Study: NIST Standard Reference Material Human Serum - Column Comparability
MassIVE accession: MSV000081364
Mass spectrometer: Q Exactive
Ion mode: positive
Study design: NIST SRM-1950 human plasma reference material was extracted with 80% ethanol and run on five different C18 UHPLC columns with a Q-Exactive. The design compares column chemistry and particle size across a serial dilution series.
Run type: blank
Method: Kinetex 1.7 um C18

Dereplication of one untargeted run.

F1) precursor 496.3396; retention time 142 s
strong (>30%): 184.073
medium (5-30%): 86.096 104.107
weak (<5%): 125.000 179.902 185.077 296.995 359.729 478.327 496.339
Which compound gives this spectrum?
Lipid: LPC 16:0 (C24H50NO7P, [M+H]+).
Fragment ions: 496.339 precursor; 184.073 C5H15NO4P+; 104.107 C5H14NO+; 86.096 C5H12N+

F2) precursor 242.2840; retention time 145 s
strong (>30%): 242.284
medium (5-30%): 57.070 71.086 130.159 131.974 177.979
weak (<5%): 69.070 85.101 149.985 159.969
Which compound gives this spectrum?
The ion is C16H36N+.
Fragment ions: 242.284 precursor; 130.159 C8H20N+; 85.101 C6H13+; 71.086 C5H11+; 69.070 C5H9+; 57.070 C4H9+

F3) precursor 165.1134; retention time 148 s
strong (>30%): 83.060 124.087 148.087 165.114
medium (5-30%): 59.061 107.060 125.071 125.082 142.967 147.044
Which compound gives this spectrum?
The ion is C8H13N4+.
Fragment ions: 165.114 precursor; 148.087 C8H10N3+ (NH3 lost); 125.082 C5H9N4+ (C3H4 lost); 124.087 C6H10N3+ (C2H3N lost); 107.060 C6H7N2+ (C2H6N2 lost); 83.060 C4H7N2+ (C4H6N2 lost); 59.061 C2H7N2+

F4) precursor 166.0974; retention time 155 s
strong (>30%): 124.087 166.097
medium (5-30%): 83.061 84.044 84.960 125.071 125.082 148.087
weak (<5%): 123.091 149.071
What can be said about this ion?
Ion C8H12N3O+, likely [M+H]+ of C8H11N3O; structure open.
Candidates for C8H11N3O [M+H]+, with the chance of each: N-(2,5-dimethylpyrimidin-4-yl)acetamide, CC(=O)Nc1nc(C)ncc1C (in silico) (0.09); CC(=O)Nc1cnc(C)nc1C (in silico) (0.04); CC(=O)Nc1nc(C)cnc1C (in silico) (0.04); not listed (0.83)
Fragment ions: 166.097 precursor; 148.087 C8H10N3+ (H2O lost); 125.071 C6H9N2O+ (C2H3N lost); 124.087 C6H10N3+ (C2H2O lost); 84.044 C4H6NO+ (C4H6N2 lost); 83.061 C4H7N2+ (C4H5NO lost)

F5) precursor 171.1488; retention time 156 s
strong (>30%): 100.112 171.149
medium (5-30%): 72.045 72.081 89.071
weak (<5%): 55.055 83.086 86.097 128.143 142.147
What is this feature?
Ion C9H19N2O+, likely [M+H]+ of C9H18N2O; structure open.
Candidates for C9H18N2O [M+H]+, with the chance of each: 3-amino-N-cyclohexylpropanamide, NCCC(=O)NC1CCCCC1 (0.04); 1-Cyclohexyl-3-ethylurea, CCNC(=O)NC1CCCCC1 (0.04); 2-amino-N-cyclohexylpropanamide, CC(N)C(=O)NC1CCCCC1 (0.03); not listed (0.89)
Fragment ions: 171.149 precursor; 100.112 C6H14N+ (C3H5NO lost); 89.071 C3H9N2O+ (C6H10 lost); 83.086 C6H11+ (C3H8N2O lost); 72.081 C4H10N+ (C5H9NO lost); 72.045 C3H6NO+ (C6H13N lost)

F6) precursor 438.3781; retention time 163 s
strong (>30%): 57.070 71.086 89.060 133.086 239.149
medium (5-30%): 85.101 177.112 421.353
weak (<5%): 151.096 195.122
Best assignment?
Ion C23H52NO6+, likely [M+NH4]+ of C23H48O6; structure open.
Candidates for C23H48O6 [M+NH4]+, with the chance of each: 2-[2-[2-[2-(2-tridecoxyethoxy)ethoxy]ethoxy]ethoxy]ethanol, CCCCCCCCCCCCCOCCOCCOCCOCCOCCO (0.30); not listed (0.70)
Fragment ions: 421.353 C23H49O6+ (NH3 lost); 239.149 C10H23O6+; 195.122 C8H19O5+; 151.096 C6H15O4+; 85.101 C6H13+; 71.086 C5H11+; 57.070 C4H9+

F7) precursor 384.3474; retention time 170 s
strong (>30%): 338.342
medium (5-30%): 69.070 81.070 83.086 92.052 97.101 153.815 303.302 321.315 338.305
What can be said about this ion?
Ion C23H46NO3+, likely [M+H]+ of C23H45NO3; structure open.
Fragment ions: 338.342 C22H44NO+ (CH2O2 lost); 338.305 C21H40NO2+ (C2H6O lost); 321.315 C22H41O+ (CH5NO2 lost); 97.101 C7H13+; 83.086 C6H11+; 81.070 C6H9+; 69.070 C5H9+

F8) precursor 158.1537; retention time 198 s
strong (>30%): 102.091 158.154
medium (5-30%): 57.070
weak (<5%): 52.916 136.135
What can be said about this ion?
Ion C9H20NO+, likely [M+H]+ of C9H19NO; structure open.
Candidates for C9H19NO [M+H]+, with the chance of each: N,N-dibutylformamide, CCCCN(C=O)CCCC (0.40); N-tert-butyl-2,2-dimethylpropanamide, CC(C)(C)NC(=O)C(C)(C)C (0.07); not listed (0.53)
Fragment ions: 158.154 precursor; 102.091 C5H12NO+ (C4H8 lost); 57.070 C4H9+

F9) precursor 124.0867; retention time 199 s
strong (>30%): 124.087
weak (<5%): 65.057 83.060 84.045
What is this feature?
The ion is C6H10N3+.
Fragment ions: 124.087 precursor; 83.060 C4H7N2+ (C2H3N lost)

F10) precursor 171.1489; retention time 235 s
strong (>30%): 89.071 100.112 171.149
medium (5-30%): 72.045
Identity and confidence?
Ion C9H19N2O+, likely [M+H]+ of C9H18N2O; structure open.
Fragment ions: 171.149 precursor; 100.112 C6H14N+ (C3H5NO lost); 89.071 C3H9N2O+ (C6H10 lost); 72.045 C3H6NO+ (C6H13N lost)

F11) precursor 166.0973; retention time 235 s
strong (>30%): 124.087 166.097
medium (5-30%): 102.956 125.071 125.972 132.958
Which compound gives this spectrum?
Ion C8H12N3O+, likely [M+H]+ of C8H11N3O; structure open.
Candidates for C8H11N3O [M+H]+, with the chance of each: CC(=O)Nc1ccc(C)c(N)n1 (in silico) (0.07); CC(=O)Nc1nc(N)ccc1C (in silico) (0.05); CC(=O)Nc1cc(C)cc(N)n1 (in silico) (0.05); not listed (0.83)
Fragment ions: 166.097 precursor; 125.071 C6H9N2O+ (C2H3N lost); 124.087 C6H10N3+ (C2H2O lost)

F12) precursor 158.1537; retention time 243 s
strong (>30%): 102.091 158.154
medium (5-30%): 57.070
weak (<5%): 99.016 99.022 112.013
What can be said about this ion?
Ion C9H20NO+, likely [M+H]+ of C9H19NO; structure open.
Candidates for C9H19NO [M+H]+, with the chance of each: N,N-dibutylformamide, CCCCN(C=O)CCCC (0.30); N-tert-butyl-2,2-dimethylpropanamide, CC(C)(C)NC(=O)C(C)(C)C (0.07); not listed (0.63)
Fragment ions: 158.154 precursor; 102.091 C5H12NO+ (C4H8 lost); 57.070 C4H9+
